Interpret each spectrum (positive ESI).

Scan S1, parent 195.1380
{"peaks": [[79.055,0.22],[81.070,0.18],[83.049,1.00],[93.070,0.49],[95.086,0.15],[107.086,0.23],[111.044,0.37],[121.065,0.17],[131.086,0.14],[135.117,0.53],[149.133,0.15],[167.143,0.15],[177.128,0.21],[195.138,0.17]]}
Composition C12H19O2+; not identified further. Estimated probability 1.00. Retention time: 191 s.
Peak assignments: 79.055: C6H7+ | 81.070: C6H9+ | 83.049: C5H7O+ | 93.070: C7H9+ | 95.086: C7H11+ | 107.086: C8H11+ loss of C4H8O2 | 111.044: C6H7O2+ loss of C6H12 | 121.065: C8H9O+ loss of C4H10O | 131.086: C10H11+ loss of C2H8O2 | 135.117: C10H15+ loss of C2H4O2 | 149.133: C11H17+ loss of CH2O2 | 167.143: C11H19O+ loss of CO | 177.128: C12H17O+ loss of H2O | 195.138: C12H19O2+ precursor

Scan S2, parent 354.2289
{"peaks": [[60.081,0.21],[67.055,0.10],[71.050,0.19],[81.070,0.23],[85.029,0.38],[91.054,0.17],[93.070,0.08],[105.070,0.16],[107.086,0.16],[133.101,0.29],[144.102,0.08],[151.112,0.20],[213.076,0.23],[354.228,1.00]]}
Lipid: CAR 12:3;O (C19H31NO5, [M+H]+). Only the carbons, unsaturation and extra oxygens of the chain are known. Retention time: 195 s.
Peak assignments: 60.081: C3H10N+ | 67.055: C5H7+ | 71.050: C4H7O+ | 81.070: C6H9+ | 85.029: C4H5O2+ | 91.054: C7H7+ | 93.070: C7H9+ | 105.070: C8H9+ | 107.086: C8H11+ | 133.101: C10H13+ | 144.102: C7H14NO2+ | 151.112: C10H15O+ | 213.076: C10H13O5+ | 354.228: C19H32NO5+ precursor

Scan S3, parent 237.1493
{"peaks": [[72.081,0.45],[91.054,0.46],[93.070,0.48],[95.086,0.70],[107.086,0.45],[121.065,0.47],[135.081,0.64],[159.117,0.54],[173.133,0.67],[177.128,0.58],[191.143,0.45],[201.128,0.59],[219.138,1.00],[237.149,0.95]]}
Composition C14H21O3+; not identified further. Estimated probability 1.00. Retention time: 193 s.
Peak assignments: 91.054: C7H7+ | 93.070: C7H9+ | 95.086: C7H11+ | 107.086: C8H11+ | 121.065: C8H9O+ | 135.081: C9H11O+ | 159.117: C12H15+ loss of C2H6O3 | 173.133: C13H17+ loss of CH2O2 + H2O | 177.128: C12H17O+ loss of C2H4O2 | 191.143: C13H19O+ loss of CH2O2 | 201.128: C14H17O+ loss of 2 H2O | 219.138: C14H19O2+ loss of H2O | 237.149: C14H21O3+ precursor

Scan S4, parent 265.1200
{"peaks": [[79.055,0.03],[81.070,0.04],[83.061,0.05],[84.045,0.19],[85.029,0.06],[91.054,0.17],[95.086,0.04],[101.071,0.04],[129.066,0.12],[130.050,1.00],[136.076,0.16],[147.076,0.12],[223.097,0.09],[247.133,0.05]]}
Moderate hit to Phenylacetylglutamine, NC(=O)CCC(NC(=O)Cc1ccccc1)C(=O)O; C13H16N2O4 as [M+H]+. The formula is firmer than the structure. Class: Organic acids and derivatives > Carboxylic acids and derivatives. Retention time: 168 s.
Peak assignments: 83.061: C4H7N2+ | 84.045: C4H6NO+ | 91.054: C7H7+ | 101.071: C4H9N2O+ | 129.066: C5H9N2O2+ | 130.050: C5H8NO3+ | 136.076: C8H10NO+ | 147.076: C5H11N2O3+

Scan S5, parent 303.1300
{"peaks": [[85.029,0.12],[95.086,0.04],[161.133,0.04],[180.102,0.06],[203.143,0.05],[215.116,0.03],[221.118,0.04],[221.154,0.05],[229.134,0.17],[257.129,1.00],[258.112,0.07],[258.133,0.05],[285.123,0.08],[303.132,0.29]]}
No annotation. Retention time: 169 s.

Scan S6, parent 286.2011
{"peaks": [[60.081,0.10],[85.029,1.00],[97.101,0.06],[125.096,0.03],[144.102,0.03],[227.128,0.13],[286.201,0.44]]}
Composition C15H28NO4+; not identified further. Likely class: Fatty Acyls. Estimated probability 1.00. Retention time: 174 s.
Peak assignments: 60.081: C3H10N+ | 85.029: C4H5O2+ | 97.101: C7H13+ | 227.128: C12H19O4+ loss of C3H9N | 286.201: C15H28NO4+ precursor

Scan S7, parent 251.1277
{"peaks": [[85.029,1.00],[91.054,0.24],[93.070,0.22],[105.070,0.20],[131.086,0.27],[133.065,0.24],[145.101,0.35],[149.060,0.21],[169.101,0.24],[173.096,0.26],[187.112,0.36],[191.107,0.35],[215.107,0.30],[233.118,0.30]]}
Composition C14H19O4+; not identified further. Estimated probability 1.00. Retention time: 192 s.
Peak assignments: 85.029: C4H5O2+ | 91.054: C7H7+ | 93.070: C7H9+ | 105.070: C8H9+ | 131.086: C10H11+ | 133.065: C9H9O+ | 145.101: C11H13+ | 149.060: C9H9O2+ | 169.101: C13H13+ loss of CH6O4 | 173.096: C12H13O+ loss of C2H6O3 | 187.112: C13H15O+ loss of CH2O2 + H2O | 191.107: C12H15O2+ loss of C2H4O2 | 215.107: C14H15O2+ loss of 2 H2O | 233.118: C14H17O3+ loss of H2O

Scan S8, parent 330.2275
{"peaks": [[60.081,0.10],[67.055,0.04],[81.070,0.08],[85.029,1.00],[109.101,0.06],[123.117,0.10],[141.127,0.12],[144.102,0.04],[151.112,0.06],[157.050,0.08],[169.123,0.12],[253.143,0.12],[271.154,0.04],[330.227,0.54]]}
CAR 10:1;O, C17H31NO5, [M+H]+; acylcarnitine by its class-specific fragments. Only the carbons, unsaturation and extra oxygens of the chain are known. Retention time: 168 s.
Peak assignments: 60.081: C3H10N+ | 67.055: C5H7+ | 81.070: C6H9+ | 85.029: C4H5O2+ | 109.101: C8H13+ | 123.117: C9H15+ | 141.127: C9H17O+ | 151.112: C10H15O+ | 157.050: C7H9O4+ | 169.123: C10H17O2+ | 253.143: C14H21O4+ loss of C3H11NO | 330.227: C17H32NO5+ precursor

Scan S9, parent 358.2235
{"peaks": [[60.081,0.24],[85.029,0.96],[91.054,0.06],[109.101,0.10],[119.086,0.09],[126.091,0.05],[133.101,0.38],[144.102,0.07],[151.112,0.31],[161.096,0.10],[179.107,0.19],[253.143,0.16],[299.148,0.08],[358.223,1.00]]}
CAR 11:2;O2, C18H31NO6, [M+H]+; acylcarnitine by its class-specific fragments. The places of the oxygens and of any double bond are not determined. Retention time: 162 s.
Peak assignments: 60.081: C3H10N+ | 85.029: C4H5O2+ | 91.054: C7H7+ | 109.101: C8H13+ | 119.086: C9H11+ | 126.091: C7H12NO+ | 133.101: C10H13+ | 144.102: C7H14NO2+ | 151.112: C10H15O+ | 161.096: C11H13O+ | 179.107: C11H15O2+ | 253.143: C14H21O4+ | 299.148: C15H23O6+ loss of C3H9N | 358.223: C18H32NO6+ precursor

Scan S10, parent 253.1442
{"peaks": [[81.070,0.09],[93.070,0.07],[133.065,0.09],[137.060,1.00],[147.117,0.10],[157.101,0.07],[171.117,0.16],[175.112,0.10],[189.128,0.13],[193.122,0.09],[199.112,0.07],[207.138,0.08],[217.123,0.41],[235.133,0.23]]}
Composition C14H21O4+; not identified further. Estimated probability 1.00. Retention time: 182 s.
Peak assignments: 81.070: C6H9+ | 93.070: C7H9+ | 133.065: C9H9O+ | 137.060: C8H9O2+ | 147.117: C11H15+ | 157.101: C12H13+ loss of C2H8O4 | 171.117: C13H15+ loss of CH6O4 | 175.112: C12H15O+ loss of C2H6O3 | 189.128: C13H17O+ loss of CH2O2 + H2O | 193.122: C12H17O2+ loss of C2H4O2 | 199.112: C14H15O+ loss of 3 H2O | 207.138: C13H19O2+ loss of CH2O2 | 217.123: C14H17O2+ loss of 2 H2O | 235.133: C14H19O3+ loss of H2O

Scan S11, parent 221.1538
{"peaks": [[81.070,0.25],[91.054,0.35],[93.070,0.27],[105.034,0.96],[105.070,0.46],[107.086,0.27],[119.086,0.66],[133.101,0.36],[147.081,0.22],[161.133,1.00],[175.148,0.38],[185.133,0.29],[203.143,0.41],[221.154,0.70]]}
Composition C14H21O2+; not identified further. Estimated probability 1.00. Retention time: 187 s.
Peak assignments: 81.070: C6H9+ | 91.054: C7H7+ | 93.070: C7H9+ | 105.034: C7H5O+ | 105.070: C8H9+ | 107.086: C8H11+ | 119.086: C9H11+ | 133.101: C10H13+ loss of C4H8O2 | 147.081: C10H11O+ loss of C4H10O | 161.133: C12H17+ loss of C2H4O2 | 175.148: C13H19+ loss of CH2O2 | 185.133: C14H17+ loss of 2 H2O | 203.143: C14H19O+ loss of H2O | 221.154: C14H21O2+ precursor

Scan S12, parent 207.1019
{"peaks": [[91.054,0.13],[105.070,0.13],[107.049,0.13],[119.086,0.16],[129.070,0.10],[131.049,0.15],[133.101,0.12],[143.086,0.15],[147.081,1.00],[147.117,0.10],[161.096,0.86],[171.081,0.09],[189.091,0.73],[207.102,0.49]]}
Composition C12H15O3+; not identified further. May be an in-source fragment. Estimated probability 1.00. Retention time: 193 s.
Peak assignments: 91.054: C7H7+ | 105.070: C8H9+ | 107.049: C7H7O+ | 119.086: C9H11+ loss of C3H4O3 | 129.070: C10H9+ loss of C2H6O3 | 131.049: C9H7O+ loss of C3H8O2 | 133.101: C10H13+ loss of C2H2O3 | 143.086: C11H11+ loss of CH2O2 + H2O | 147.081: C10H11O+ loss of C2H4O2 | 161.096: C11H13O+ loss of CH2O2 | 171.081: C12H11O+ loss of 2 H2O | 189.091: C12H13O2+ loss of H2O | 207.102: C12H15O3+ precursor

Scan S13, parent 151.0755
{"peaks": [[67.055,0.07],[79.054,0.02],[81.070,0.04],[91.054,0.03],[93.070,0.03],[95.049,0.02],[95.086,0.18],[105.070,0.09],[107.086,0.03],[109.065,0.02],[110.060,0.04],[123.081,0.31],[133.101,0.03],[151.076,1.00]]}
Composition C9H11O2+; not identified further. May be an in-source fragment. Estimated probability 1.00. Retention time: 170 s.
Peak assignments: 67.055: C5H7+ loss of C4H4O2 | 79.054: C6H7+ loss of C3H4O2 | 81.070: C6H9+ loss of C3H2O2 | 91.054: C7H7+ loss of C2H4O2 | 93.070: C7H9+ loss of C2H2O2 | 95.049: C6H7O+ loss of C3H4O | 95.086: C7H11+ loss of C2O2 | 105.070: C8H9+ loss of CH2O2 | 107.086: C8H11+ loss of CO2 | 109.065: C7H9O+ loss of C2H2O | 123.081: C8H11O+ loss of CO | 151.076: C9H11O2+ precursor

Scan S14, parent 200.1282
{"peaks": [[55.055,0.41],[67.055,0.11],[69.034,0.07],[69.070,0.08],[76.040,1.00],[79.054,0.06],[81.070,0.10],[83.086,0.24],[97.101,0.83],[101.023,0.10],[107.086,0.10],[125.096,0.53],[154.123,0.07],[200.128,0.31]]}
Level 3: related to the [M+H-H2O]+ ion of 3-hydroxynonanoyl glycine, CCCCCCC(O)CC(=O)NCC(=O)O, with -CH2 (-14.0157 Da). Ion formula C10H18NO3+. Treat the relationship as a lead only. Retention time: 181 s.
Peak assignments: 55.055: C4H7+ | 67.055: C5H7+ | 69.034: C4H5O+ | 69.070: C5H9+ | 76.040: C2H6NO2+ | 79.054: C6H7+ | 81.070: C6H9+ | 83.086: C6H11+ | 97.101: C7H13+ | 107.086: C8H11+ loss of C2H7NO3 | 125.096: C8H13O+ loss of C2H5NO2 | 154.123: C9H16NO+ loss of CH2O2 | 200.128: C10H18NO3+ precursor

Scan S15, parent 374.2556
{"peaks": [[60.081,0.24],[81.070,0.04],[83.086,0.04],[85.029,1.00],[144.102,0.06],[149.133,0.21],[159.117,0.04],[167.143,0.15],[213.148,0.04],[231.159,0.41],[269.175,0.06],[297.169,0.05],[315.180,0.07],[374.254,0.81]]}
acylcarnitine; CAR 12:1;O2; C19H35NO6; [M+H]+. Retention time: 195 s.
Peak assignments: 60.081: C3H10N+ | 81.070: C6H9+ | 85.029: C4H5O2+ | 144.102: C7H14NO2+ | 149.133: C11H17+ | 167.143: C11H19O+ | 231.159: C12H23O4+ | 269.175: C15H25O4+ | 297.169: C16H25O5+ loss of C3H11NO | 315.180: C16H27O6+ loss of C3H9N | 374.254: C19H36NO6+ precursor

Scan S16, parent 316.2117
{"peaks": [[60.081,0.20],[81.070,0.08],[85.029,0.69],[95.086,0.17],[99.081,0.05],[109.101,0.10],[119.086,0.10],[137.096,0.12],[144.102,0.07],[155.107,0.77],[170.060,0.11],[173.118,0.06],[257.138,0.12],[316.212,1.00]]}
[M+H]+ of CAR 9:1;O, C16H29NO5 (rule-based lipid annotation). Retention time: 168 s.
Peak assignments: 60.081: C3H10N+ | 81.070: C6H9+ | 85.029: C4H5O2+ | 95.086: C7H11+ | 99.081: C6H11O+ | 109.101: C8H13+ | 119.086: C9H11+ | 137.096: C9H13O+ | 144.102: C7H14NO2+ | 155.107: C9H15O2+ | 173.118: C9H17O3+ | 257.138: C13H21O5+ loss of C3H9N | 316.212: C16H30NO5+ precursor

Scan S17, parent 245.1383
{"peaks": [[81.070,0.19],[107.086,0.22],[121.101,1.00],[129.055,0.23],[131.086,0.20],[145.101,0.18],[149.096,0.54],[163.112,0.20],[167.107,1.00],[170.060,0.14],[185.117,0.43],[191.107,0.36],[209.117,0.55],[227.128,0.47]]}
Ion C12H21O5+, likely [M+H]+ of C12H20O5; structure open. Estimated probability 0.92. Retention time: 173 s.
Peak assignments: 81.070: C6H9+ | 107.086: C8H11+ | 121.101: C9H13+ | 129.055: C6H9O3+ | 131.086: C10H11+ | 145.101: C11H13+ | 149.096: C10H13O+ loss of C2H8O4 | 163.112: C11H15O+ loss of CH6O4 | 167.107: C10H15O2+ loss of C2H6O3 | 185.117: C10H17O3+ loss of C2H4O2 | 191.107: C12H15O2+ loss of 3 H2O | 209.117: C12H17O3+ loss of 2 H2O | 227.128: C12H19O4+ loss of H2O
Structure candidates for C12H20O5 [M+H]+, most likely first: 6-[5-(carboxymethyl)oxolan-2-yl]hexanoic acid, O=C(O)CCCCCC1CCC(CC(=O)O)O1 (11%) | other (89%)

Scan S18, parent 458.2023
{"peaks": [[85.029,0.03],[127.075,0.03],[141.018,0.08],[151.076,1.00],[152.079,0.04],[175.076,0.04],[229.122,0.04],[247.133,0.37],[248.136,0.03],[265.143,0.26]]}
Ion C21H32NO10+, likely [M+NH4]+ of C21H28O10; structure open. Likely class: Organooxygen compounds. Estimated probability 1.00. Retention time: 175 s.
Peak assignments: 141.018: C6H5O4+ | 151.076: C9H11O2+ | 175.076: C11H11O2+ | 247.133: C15H19O3+ | 265.143: C15H21O4+
Structure candidates for C21H28O10 [M+NH4]+, most likely first: gamma-CEHC glucuronide, Cc1c(OC2OC(C(=O)O)C(O)C(O)C2O)cc2c(c1C)OC(C)(CCC(=O)O)CC2 (45%) | other (55%)

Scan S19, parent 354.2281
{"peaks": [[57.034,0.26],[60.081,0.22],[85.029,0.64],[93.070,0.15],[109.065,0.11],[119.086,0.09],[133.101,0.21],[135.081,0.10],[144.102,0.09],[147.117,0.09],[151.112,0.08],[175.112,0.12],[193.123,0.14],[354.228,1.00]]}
CAR 12:3;O, C19H31NO5, [M+H]+; acylcarnitine by its class-specific fragments. Retention time: 172 s.
Peak assignments: 57.034: C3H5O+ | 60.081: C3H10N+ | 85.029: C4H5O2+ | 93.070: C7H9+ | 109.065: C7H9O+ | 119.086: C9H11+ | 133.101: C10H13+ | 135.081: C9H11O+ | 144.102: C7H14NO2+ | 147.117: C11H15+ | 151.112: C10H15O+ | 175.112: C12H15O+ | 193.123: C12H17O2+ | 354.228: C19H32NO5+ precursor

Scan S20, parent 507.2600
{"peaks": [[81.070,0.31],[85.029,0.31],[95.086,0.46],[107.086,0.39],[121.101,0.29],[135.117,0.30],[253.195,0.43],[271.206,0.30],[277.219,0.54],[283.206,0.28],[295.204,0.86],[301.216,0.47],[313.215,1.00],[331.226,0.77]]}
Composition C27H39O9+; not identified further. Likely class: Steroids and steroid derivatives. Estimated probability 0.92. Retention time: 192 s.
Peak assignments: 81.070: C6H9+ | 85.029: C4H5O2+ | 95.086: C7H11+ | 107.086: C8H11+ | 121.101: C9H13+ | 135.117: C10H15+ | 253.195: C19H25+ | 271.206: C19H27O+ | 283.206: C20H27O+ | 301.216: C20H29O2+ | 313.215: C21H29O2+ | 331.226: C21H31O3+
Structure candidates, most likely first: Cortolone-3-glucuronide, CC12CC(OC3OC(C(=O)O)C(O)C(O)C3O)CCC1CCC1C2C(=O)CC2(C)C1CCC2(O)C(O)CO as [M+H-2H2O]+ (18%) | CC12CCC(OC3OC(C(=O)O)C(O)C(O)C3O)CC1CCC1C2C(O)CC2(C)C1CCC2(O)C(=O)CO as [M+H-2H2O]+ (11%) | CC12CC(=O)C3C(CCC4CC(OC5OC(C(=O)O)C(O)C(O)C5O)CCC43C)C1CCC2C(=O)CO as [M+H-H2O]+ (6%) | CC12CC(=O)C3C(CCC4CC(O)CCC43C)C1CCC2C(=O)COC1OC(C(=O)O)C(O)C(O)C1O as [M+H-H2O]+ (4%) | other (61%)

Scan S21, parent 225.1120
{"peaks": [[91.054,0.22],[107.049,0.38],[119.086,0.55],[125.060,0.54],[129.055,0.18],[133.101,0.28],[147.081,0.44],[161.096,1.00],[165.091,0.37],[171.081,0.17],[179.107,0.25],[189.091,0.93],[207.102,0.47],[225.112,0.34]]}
Composition C12H17O4+; not identified further. Estimated probability 1.00. Retention time: 163 s.
Peak assignments: 91.054: C7H7+ | 107.049: C7H7O+ | 119.086: C9H11+ | 125.060: C7H9O2+ | 129.055: C6H9O3+ loss of C6H8O | 133.101: C10H13+ loss of C2H4O4 | 147.081: C10H11O+ loss of C2H6O3 | 161.096: C11H13O+ loss of CH2O2 + H2O | 165.091: C10H13O2+ loss of C2H4O2 | 171.081: C12H11O+ loss of 3 H2O | 179.107: C11H15O2+ loss of CH2O2 | 189.091: C12H13O2+ loss of 2 H2O | 207.102: C12H15O3+ loss of H2O | 225.112: C12H17O4+ precursor

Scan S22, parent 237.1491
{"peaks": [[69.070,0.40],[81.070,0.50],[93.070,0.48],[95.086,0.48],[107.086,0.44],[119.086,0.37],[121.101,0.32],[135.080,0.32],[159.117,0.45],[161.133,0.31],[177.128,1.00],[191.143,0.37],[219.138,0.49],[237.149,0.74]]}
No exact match. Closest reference: 3a-hydroxy-3,5a,9-trimethyl-2H,3H,3aH,4H,5H,5aH,6H,7H,8H,9bH-naphtho[1,2-b]furan-2-one, CC1=C2C3OC(=O)C(C)C3(O)CCC2(C)CCC1 ([M+H]+ 251.1642), shifted by -14.0157 (-CH2). Ion C14H21O3+, neutral C14H20O3. The scaffold is a hypothesis. Retention time: 178 s.
Peak assignments: 81.070: C6H9+ | 93.070: C7H9+ | 95.086: C7H11+ | 107.086: C8H11+ | 119.086: C9H11+ | 121.101: C9H13+ | 135.080: C9H11O+ | 159.117: C12H15+ loss of C2H6O3 | 161.133: C12H17+ loss of C2H4O3 | 177.128: C12H17O+ loss of C2H4O2 | 191.143: C13H19O+ loss of CH2O2 | 219.138: C14H19O2+ loss of H2O | 237.149: C14H21O3+ precursor

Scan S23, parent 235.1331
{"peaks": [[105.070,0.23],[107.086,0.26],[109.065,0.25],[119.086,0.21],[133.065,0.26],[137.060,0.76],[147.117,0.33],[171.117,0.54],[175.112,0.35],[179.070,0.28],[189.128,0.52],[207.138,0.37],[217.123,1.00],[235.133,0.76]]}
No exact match. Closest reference: Terrecyclic Acid, C=C1C(=O)CC2C3CCC(C(=O)O)C12CC3(C)C ([M+H]+ 249.1485), shifted by -14.0157 (-CH2). So [M+H]+ of C14H18O3. The formula is firmer than the structure. Retention time: 182 s.
Peak assignments: 105.070: C8H9+ | 107.086: C8H11+ | 109.065: C7H9O+ | 119.086: C9H11+ | 133.065: C9H9O+ | 137.060: C8H9O2+ loss of C6H10O | 147.117: C11H15+ loss of C3H4O3 | 171.117: C13H15+ loss of CH2O2 + H2O | 175.112: C12H15O+ loss of C2H4O2 | 179.070: C10H11O3+ loss of C4H8 | 189.128: C13H17O+ loss of CH2O2 | 207.138: C13H19O2+ loss of CO | 217.123: C14H17O2+ loss of H2O | 235.133: C14H19O3+ precursor

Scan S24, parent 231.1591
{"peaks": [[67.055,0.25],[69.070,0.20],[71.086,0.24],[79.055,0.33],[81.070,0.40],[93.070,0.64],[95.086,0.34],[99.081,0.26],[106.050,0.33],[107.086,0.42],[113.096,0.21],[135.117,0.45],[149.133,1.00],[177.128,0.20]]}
Composition C12H23O4+; not identified further. Likely class: Fatty Acyls. Estimated probability 1.00. Retention time: 167 s.
Peak assignments: 67.055: C5H7+ | 69.070: C5H9+ | 71.086: C5H11+ | 79.055: C6H7+ | 81.070: C6H9+ | 93.070: C7H9+ | 95.086: C7H11+ | 99.081: C6H11O+ | 107.086: C8H11+ | 113.096: C7H13O+ | 135.117: C10H15+ loss of C2H8O4 | 149.133: C11H17+ loss of CH6O4 | 177.128: C12H17O+ loss of 3 H2O

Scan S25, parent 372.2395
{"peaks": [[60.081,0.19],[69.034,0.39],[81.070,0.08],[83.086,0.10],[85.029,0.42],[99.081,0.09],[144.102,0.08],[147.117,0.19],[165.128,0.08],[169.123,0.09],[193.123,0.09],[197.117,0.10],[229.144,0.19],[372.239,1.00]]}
acylcarnitine; CAR 12:2;O2; C19H33NO6; [M+H]+. Only the carbons, unsaturation and extra oxygens of the chain are known. Retention time: 170 s.
Peak assignments: 60.081: C3H10N+ | 69.034: C4H5O+ | 81.070: C6H9+ | 83.086: C6H11+ | 85.029: C4H5O2+ | 99.081: C6H11O+ | 144.102: C7H14NO2+ | 147.117: C11H15+ | 165.128: C11H17O+ | 169.123: C10H17O2+ | 193.123: C12H17O2+ | 197.117: C11H17O3+ | 229.144: C12H21O4+ | 372.239: C19H34NO6+ precursor

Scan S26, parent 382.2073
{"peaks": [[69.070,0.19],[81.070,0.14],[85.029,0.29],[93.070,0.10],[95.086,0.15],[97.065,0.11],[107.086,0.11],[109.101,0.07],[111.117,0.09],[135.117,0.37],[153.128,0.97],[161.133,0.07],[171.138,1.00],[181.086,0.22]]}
Ion C16H32NO9+, likely [M+NH4]+ of C16H28O9; structure open. Estimated probability 0.97. Retention time: 197 s.
Peak assignments: 69.070: C5H9+ | 81.070: C6H9+ | 85.029: C4H5O2+ | 93.070: C7H9+ | 95.086: C7H11+ | 97.065: C6H9O+ | 107.086: C8H11+ | 109.101: C8H13+ | 111.117: C8H15+ | 135.117: C10H15+ | 153.128: C10H17O+ | 161.133: C12H17+ | 171.138: C10H19O2+ | 181.086: C10H13O3+

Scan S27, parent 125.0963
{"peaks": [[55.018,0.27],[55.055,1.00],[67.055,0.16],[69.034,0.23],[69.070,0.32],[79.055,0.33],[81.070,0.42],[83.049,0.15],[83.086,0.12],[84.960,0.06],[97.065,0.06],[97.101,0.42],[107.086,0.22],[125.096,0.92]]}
Composition C8H13O+; not identified further. Estimated probability 1.00. Retention time: 164 s.
Peak assignments: 55.018: C3H3O+ loss of C5H10 | 55.055: C4H7+ loss of C4H6O | 67.055: C5H7+ loss of C3H6O | 69.034: C4H5O+ loss of C4H8 | 69.070: C5H9+ loss of C3H4O | 79.055: C6H7+ loss of C2H6O | 81.070: C6H9+ loss of C2H4O | 83.049: C5H7O+ loss of C3H6 | 83.086: C6H11+ loss of C2H2O | 97.065: C6H9O+ loss of C2H4 | 97.101: C7H13+ loss of CO | 107.086: C8H11+ loss of H2O | 125.096: C8H13O+ precursor

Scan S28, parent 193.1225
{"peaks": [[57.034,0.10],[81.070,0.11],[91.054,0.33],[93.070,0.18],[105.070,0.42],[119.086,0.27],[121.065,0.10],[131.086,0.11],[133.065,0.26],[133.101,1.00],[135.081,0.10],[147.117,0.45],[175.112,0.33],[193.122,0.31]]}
Composition C12H17O2+; not identified further. Estimated probability 1.00. Retention time: 177 s.
Peak assignments: 57.034: C3H5O+ | 81.070: C6H9+ | 91.054: C7H7+ | 93.070: C7H9+ | 105.070: C8H9+ loss of C4H8O2 | 119.086: C9H11+ loss of C3H6O2 | 121.065: C8H9O+ loss of C4H8O | 131.086: C10H11+ loss of C2H6O2 | 133.065: C9H9O+ loss of C3H8O | 133.101: C10H13+ loss of C2H4O2 | 135.081: C9H11O+ loss of C3H6O | 147.117: C11H15+ loss of CH2O2 | 175.112: C12H15O+ loss of H2O | 193.122: C12H17O2+ precursor

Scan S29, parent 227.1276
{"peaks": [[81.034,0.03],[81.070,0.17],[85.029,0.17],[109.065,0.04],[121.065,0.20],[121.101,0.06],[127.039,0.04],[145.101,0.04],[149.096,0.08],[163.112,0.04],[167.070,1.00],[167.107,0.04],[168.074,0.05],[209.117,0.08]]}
Composition C12H19O4+; not identified further. Estimated probability 1.00. Retention time: 174 s.
Peak assignments: 81.070: C6H9+ | 85.029: C4H5O2+ | 121.065: C8H9O+ | 121.101: C9H13+ | 149.096: C10H13O+ loss of C2H6O3 | 163.112: C11H15O+ loss of CH2O2 + H2O | 167.070: C9H11O3+ loss of C3H8O | 209.117: C12H17O3+ loss of H2O

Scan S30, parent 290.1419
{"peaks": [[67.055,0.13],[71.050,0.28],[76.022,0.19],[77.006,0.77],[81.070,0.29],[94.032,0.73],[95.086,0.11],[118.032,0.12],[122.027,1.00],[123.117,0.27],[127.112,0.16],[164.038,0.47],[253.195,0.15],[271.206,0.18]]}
Ion formula probably C13H24NO4S+. Estimated probability 0.77. Retention time: 197 s.
Peak assignments: 67.055: C5H7+ | 71.050: C4H7O+ | 76.022: C2H6NS+ | 77.006: C2H5OS+ | 81.070: C6H9+ | 94.032: C2H8NOS+ | 95.086: C7H11+ | 118.032: C4H8NOS+ | 122.027: C3H8NO2S+ | 123.117: C9H15+ | 127.112: C8H15O+ | 164.038: C5H10NO3S+

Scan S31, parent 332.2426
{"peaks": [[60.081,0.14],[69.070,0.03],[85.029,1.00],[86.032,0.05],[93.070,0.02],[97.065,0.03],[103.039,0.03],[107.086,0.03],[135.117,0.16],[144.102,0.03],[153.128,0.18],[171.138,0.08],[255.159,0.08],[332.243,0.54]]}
CAR 10:0;O, C17H33NO5, [M+H]+; acylcarnitine by its class-specific fragments. Only the carbons, unsaturation and extra oxygens of the chain are known. Retention time: 173 s.
Peak assignments: 60.081: C3H10N+ | 85.029: C4H5O2+ | 135.117: C10H15+ | 153.128: C10H17O+ | 171.138: C10H19O2+ | 255.159: C14H23O4+ loss of C3H11NO | 332.243: C17H34NO5+ precursor

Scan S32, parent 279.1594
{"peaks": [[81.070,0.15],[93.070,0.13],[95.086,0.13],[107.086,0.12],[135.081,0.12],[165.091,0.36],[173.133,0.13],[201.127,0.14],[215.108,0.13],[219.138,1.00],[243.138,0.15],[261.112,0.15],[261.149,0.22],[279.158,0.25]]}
Composition C16H23O4+; not identified further. Estimated probability 1.00. Retention time: 195 s.
Peak assignments: 81.070: C6H9+ | 93.070: C7H9+ | 95.086: C7H11+ | 107.086: C8H11+ | 135.081: C9H11O+ | 165.091: C10H13O2+ | 173.133: C13H17+ | 201.127: C14H17O+ loss of C2H6O3 | 215.108: C14H15O2+ loss of C2H8O2 | 219.138: C14H19O2+ loss of C2H4O2 | 243.138: C16H19O2+ loss of 2 H2O | 261.149: C16H21O3+ loss of H2O | 279.158: C16H23O4+ precursor

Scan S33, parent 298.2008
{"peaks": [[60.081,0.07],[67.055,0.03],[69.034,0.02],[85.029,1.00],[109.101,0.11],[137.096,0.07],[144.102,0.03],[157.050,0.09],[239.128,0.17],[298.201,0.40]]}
Fragments are those of a acylcarnitine. Mass fits CAR 9:2, C16H27NO4, as [M+H]+. Retention time: 183 s.
Peak assignments: 60.081: C3H10N+ | 85.029: C4H5O2+ | 109.101: C8H13+ | 137.096: C9H13O+ | 157.050: C7H9O4+ | 239.128: C13H19O4+ loss of C3H9N | 298.201: C16H28NO4+ precursor

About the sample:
Sample origin: Homo sapiens
Acquired on: Q Exactive
Method: C18 positive ESI, Q Exactive
Clinical group: healthy
Material: urine
Extract: methanol
Data set: Amerindians UrbanizationGradient
MassIVE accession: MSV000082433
